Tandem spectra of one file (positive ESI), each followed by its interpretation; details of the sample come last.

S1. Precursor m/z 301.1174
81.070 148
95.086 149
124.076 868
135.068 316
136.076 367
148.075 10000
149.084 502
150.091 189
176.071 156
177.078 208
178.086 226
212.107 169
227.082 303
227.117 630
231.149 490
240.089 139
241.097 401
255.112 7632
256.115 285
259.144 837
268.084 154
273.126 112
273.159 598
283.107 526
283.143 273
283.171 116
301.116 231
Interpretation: Fragments: 283.107 C16H15N2O3+, 255.112 C15H15N2O2+, 241.097 C14H13N2O2+, 227.117 C14H15N2O+, 148.075 C9H10NO+, 124.076 C7H10NO+. C16H17N2O4+; most likely C16H16N2O4 as [M+H]+. No structure assigned. (p = 0.89). RT 593 s.

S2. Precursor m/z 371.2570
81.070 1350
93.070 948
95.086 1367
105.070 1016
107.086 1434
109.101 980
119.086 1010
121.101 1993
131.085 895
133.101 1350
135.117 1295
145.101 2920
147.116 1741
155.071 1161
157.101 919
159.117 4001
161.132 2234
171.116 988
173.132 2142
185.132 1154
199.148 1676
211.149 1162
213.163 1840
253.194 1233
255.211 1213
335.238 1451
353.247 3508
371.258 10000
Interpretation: Peaks explained: 353.247 C24H33O2+, 159.117 C12H15+. Ion formula C24H35O3+; adduct and structure open. Class: Steroids and steroid derivatives. (p = 1.00). RT 594 s.

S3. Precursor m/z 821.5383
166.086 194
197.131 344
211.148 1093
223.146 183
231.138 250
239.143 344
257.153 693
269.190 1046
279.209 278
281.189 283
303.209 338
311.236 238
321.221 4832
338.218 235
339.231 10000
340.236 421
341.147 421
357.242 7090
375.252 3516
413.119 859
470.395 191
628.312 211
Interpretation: Peaks explained: 357.242 C23H33O3+, 339.231 C23H31O2+, 321.221 C23H29O+. Ion formula C46H77O12+; adduct and structure open. Class: Steroids and steroid derivatives. (p = 0.94). RT 594 s.

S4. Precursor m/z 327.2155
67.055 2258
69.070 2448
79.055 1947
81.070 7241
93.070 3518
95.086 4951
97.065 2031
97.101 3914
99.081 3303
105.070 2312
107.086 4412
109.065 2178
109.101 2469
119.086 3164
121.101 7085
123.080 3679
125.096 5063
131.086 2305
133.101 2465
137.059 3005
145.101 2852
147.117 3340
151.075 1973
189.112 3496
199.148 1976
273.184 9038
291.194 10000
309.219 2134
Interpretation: Peaks explained: 291.194 C18H27O3+, 273.184 C18H25O2+. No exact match. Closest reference: FA 18:2;O3 ([M+H-H2O]+ 311.2217), shifted by +15.9949 (+O). (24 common, 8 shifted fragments) Ion formula C18H31O5+. The formula is firmer than the structure. RT 594 s.

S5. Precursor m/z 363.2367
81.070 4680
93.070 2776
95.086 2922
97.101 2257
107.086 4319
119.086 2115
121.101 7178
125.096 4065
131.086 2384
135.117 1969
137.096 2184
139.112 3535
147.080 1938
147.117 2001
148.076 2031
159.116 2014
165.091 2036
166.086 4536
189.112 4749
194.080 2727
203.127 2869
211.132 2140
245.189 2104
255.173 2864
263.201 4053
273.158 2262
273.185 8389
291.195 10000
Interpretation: Peaks explained: 291.195 C18H27O3+, 273.185 C18H25O2+, 121.101 C9H13+. C18H35O7+; most likely C18H34O7 as [M+H]+. No structure assigned. (p = 0.95). RT 595 s.

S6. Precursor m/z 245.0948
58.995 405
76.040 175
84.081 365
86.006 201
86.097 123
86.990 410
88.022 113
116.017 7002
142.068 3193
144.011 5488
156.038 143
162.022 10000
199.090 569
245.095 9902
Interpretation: Fragments: 199.090 C9H15N2OS+, 162.022 C5H8NO3S+, 144.011 C5H6NO2S+, 142.068 C7H12NS+, 116.017 C4H6NOS+, 86.990 C3H3OS+. C10H17N2O3S+; most likely C10H16N2O3S as [M+H]+. No structure assigned. Class: Carboxylic acids and derivatives. (p = 0.87). RT 596 s.

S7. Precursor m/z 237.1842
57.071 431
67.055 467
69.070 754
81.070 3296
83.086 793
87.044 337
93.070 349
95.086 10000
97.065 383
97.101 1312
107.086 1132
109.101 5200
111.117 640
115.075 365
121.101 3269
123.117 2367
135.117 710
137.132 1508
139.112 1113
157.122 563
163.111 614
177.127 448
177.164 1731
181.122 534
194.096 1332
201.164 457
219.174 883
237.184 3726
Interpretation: Main product ions: 177.164 C13H21+, 123.117 C9H15+, 121.101 C9H13+, 109.101 C8H13+, 95.086 C7H11+, 81.070 C6H9+. C15H25O2+; most likely C15H24O2 as [M+H]+. No structure assigned. (p = 0.87). RT 596 s.

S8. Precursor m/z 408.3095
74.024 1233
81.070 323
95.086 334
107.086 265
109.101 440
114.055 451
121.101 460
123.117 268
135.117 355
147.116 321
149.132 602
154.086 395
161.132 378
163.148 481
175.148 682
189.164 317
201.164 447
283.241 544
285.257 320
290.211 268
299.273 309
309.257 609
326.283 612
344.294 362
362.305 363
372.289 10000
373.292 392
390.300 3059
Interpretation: Peaks explained: 390.300 C24H40NO3+, 372.289 C24H38NO2+, 326.283 C23H36N+, 309.257 C23H33+, 175.148 C13H19+, 74.024 C2H4NO2+. C24H42NO4+; most likely C24H41NO4 as [M+H]+. No structure assigned. Class: Steroids and steroid derivatives. (p = 0.98). RT 597 s.
Candidates for C24H41NO4 [M+H]+, with the chance of each: CC(CC(N)C(=O)O)C1CCC2C3CCC4CC(O)CCC4(C)C3CC(O)C12C (in silico) (0.05); CC(CC(N)C(=O)O)C1CCC2C3C(O)CC4CCCCC4(C)C3CC(O)C12C (0.04); CC(CC(N)C(=O)O)C1CCC2C3C(O)CC4CC(O)CCC4(C)C3CCC12C (in silico) (0.04); not listed (0.87)

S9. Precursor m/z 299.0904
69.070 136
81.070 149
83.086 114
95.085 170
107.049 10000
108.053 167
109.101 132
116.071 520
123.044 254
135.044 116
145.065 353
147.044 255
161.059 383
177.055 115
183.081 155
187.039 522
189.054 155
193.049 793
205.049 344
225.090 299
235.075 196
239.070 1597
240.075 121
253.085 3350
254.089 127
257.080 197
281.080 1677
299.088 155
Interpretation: Fragments: 281.080 C17H13O4+, 253.085 C16H13O3+, 239.070 C15H11O3+, 193.049 C10H9O4+, 187.039 C11H7O3+, 107.049 C7H7O+. Ion formula C17H15O5+; adduct and structure open. (p = 1.00). RT 597 s.

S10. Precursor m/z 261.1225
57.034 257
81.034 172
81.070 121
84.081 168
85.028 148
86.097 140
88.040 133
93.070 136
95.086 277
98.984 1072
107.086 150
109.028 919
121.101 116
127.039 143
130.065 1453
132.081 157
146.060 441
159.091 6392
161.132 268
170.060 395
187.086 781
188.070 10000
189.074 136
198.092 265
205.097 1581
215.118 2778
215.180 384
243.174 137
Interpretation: Fragment formulas: 188.070 C11H10NO2+, 159.091 C10H11N2+. C14H17N2O3+; most likely C14H16N2O3 as [M+H]+. No structure assigned. Class: Carboxylic acids and derivatives. (p = 0.98). RT 598 s.
Candidates for C14H16N2O3 [M+H]+, with the chance of each: 3-(1H-indol-3-yl)-2-(propanoylamino)propanoic acid, CCC(=O)NC(Cc1c[nH]c2ccccc12)C(=O)O (in silico) (0.12); not listed (0.88)

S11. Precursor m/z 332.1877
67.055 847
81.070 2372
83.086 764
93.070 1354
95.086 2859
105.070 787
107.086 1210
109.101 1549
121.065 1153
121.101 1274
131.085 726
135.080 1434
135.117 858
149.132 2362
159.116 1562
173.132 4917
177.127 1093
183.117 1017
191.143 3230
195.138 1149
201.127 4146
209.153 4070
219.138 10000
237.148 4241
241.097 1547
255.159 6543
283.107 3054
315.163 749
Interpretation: Assigned ions: 255.159 C14H23O4+, 219.138 C14H19O2+, 173.132 C13H17+. Ion formula C16H30NO4S+; adduct and structure open. (p = 0.90). RT 598 s.

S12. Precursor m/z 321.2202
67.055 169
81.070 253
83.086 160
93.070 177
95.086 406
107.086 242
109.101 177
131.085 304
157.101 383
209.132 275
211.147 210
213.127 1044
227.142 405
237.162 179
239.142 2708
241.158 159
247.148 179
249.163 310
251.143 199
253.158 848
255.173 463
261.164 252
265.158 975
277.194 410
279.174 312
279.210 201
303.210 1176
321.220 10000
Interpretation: Ion formula probably C23H29O+. (p = 0.89). RT 598 s.

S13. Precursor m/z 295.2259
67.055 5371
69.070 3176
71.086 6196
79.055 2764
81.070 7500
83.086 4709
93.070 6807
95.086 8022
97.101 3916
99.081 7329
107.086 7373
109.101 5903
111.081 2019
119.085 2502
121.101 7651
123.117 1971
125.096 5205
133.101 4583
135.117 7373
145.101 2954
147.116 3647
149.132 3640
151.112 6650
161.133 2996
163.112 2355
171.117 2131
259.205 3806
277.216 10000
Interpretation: Fragments: 277.216 C18H29O2+, 95.086 C7H11+. Ion formula C18H31O3+; adduct and structure open. (p = 1.00). RT 599 s.

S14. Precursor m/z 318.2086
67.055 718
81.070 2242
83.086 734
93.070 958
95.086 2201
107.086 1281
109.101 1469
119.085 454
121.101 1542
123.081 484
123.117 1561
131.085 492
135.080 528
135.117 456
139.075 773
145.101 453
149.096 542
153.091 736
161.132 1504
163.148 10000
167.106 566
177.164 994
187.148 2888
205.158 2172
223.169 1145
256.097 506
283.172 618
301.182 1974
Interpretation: Assigned ions: 301.182 C16H29O3S+, 205.158 C14H21O+, 187.148 C14H19+, 163.148 C12H19+, 95.086 C7H11+, 81.070 C6H9+. C16H32NO3S+; most likely C16H28O3S as [M+NH4]+. No structure assigned. (p = 0.83). RT 600 s.

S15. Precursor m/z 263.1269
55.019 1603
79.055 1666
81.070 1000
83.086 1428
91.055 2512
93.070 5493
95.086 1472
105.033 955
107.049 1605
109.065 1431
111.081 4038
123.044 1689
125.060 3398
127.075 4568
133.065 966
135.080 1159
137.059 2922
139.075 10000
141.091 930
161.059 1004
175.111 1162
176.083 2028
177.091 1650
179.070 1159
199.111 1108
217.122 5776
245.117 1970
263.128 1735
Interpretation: Assigned ions: 217.122 C14H17O2+, 139.075 C8H11O2+, 127.075 C7H11O2+, 125.060 C7H9O2+, 111.081 C7H11O+, 93.070 C7H9+. Ion formula C15H19O4+; adduct and structure open. (p = 1.00). RT 600 s.

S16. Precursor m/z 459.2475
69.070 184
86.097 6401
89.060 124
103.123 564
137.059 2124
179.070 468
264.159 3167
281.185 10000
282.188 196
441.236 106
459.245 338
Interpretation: C25H35N2O6+; most likely C25H34N2O6 as [M+H]+. No structure assigned. Class: Phenols. (p = 0.96). RT 600 s.
Candidates for C25H34N2O6 [M+H]+, with the chance of each: COc1cc(CCC(=O)NCCCCCNC(=O)CCc2ccc(O)c(OC)c2)ccc1O (in silico) (0.18); COc1ccc(CCC(=O)NCCCCCNC(=O)CCc2ccc(OC)c(O)c2)cc1O (in silico) (0.03); not listed (0.79)

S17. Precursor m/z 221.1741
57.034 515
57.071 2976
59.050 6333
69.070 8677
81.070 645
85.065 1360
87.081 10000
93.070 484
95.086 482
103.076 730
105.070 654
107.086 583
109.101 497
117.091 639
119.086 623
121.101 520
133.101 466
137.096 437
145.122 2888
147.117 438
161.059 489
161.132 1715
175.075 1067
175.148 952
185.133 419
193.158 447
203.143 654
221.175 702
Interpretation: Peaks explained: 87.081 C5H11O+, 69.070 C5H9+. C11H25O4+; most likely C11H24O4 as [M+H]+. No structure assigned. (p = 0.98). RT 600 s.

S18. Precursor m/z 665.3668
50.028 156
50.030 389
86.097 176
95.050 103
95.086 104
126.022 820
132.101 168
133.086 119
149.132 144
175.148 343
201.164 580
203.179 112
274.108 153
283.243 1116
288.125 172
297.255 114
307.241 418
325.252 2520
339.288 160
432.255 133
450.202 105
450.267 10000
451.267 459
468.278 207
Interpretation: Unassigned. RT 601 s.

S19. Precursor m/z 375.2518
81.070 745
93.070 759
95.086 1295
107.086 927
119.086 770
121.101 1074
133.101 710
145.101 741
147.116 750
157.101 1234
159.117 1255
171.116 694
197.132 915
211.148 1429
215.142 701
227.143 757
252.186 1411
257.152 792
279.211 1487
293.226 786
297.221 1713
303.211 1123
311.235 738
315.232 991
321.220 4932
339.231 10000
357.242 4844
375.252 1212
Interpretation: Peaks explained: 357.242 C23H33O3+, 339.231 C23H31O2+, 321.220 C23H29O+, 211.148 C16H19+, 159.117 C12H15+, 95.086 C7H11+. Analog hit: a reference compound | CC(CCC(=O)O)C1CCC2C3C(=O)CC4CC(=O)CCC4(C)C3CCC12C | [M+H]+ | delta -14.0157 | -CH2. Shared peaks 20, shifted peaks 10. That gives C23H34O4 ([M+H]+). The link is tentative. RT 601 s.

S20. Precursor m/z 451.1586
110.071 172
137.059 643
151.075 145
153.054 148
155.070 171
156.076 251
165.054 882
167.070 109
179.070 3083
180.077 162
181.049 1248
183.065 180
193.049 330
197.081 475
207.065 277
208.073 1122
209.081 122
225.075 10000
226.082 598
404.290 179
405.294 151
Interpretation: Main product ions: 225.075 C11H13O5+, 197.081 C10H13O4+, 181.049 C9H9O4+, 179.070 C10H11O3+, 165.054 C9H9O3+, 137.059 C8H9O2+. Ion formula C22H27O10+; adduct and structure open. (p = 0.99). RT 601 s.

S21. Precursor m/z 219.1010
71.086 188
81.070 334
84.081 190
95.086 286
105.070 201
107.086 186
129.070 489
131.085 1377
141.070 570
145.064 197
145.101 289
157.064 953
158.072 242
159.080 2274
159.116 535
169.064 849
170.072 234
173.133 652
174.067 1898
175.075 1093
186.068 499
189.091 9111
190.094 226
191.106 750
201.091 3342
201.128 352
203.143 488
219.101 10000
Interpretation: Main product ions: 201.091 C13H13O2+, 189.091 C12H13O2+, 159.080 C11H11O+. Ion formula C13H15O3+; adduct and structure open. (p = 1.00). RT 602 s.

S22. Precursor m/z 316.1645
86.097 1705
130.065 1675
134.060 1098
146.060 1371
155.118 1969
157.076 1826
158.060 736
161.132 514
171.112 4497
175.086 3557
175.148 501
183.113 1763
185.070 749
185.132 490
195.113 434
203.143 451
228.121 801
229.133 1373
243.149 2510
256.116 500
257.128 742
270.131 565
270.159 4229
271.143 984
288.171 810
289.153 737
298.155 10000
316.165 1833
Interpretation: The precursor loses H2O (water) to 298.155. [M+H]+ of C17H21N3O3; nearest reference CC(C)CC1NC(=O)C2CC3(O)c4ccccc4NC3N2C1=O, or a close isomer. Compound class: Indoles and derivatives. RT 602 s.

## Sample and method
Sample origin: Mus musculus
Treatment: high-fat diet
Dataset: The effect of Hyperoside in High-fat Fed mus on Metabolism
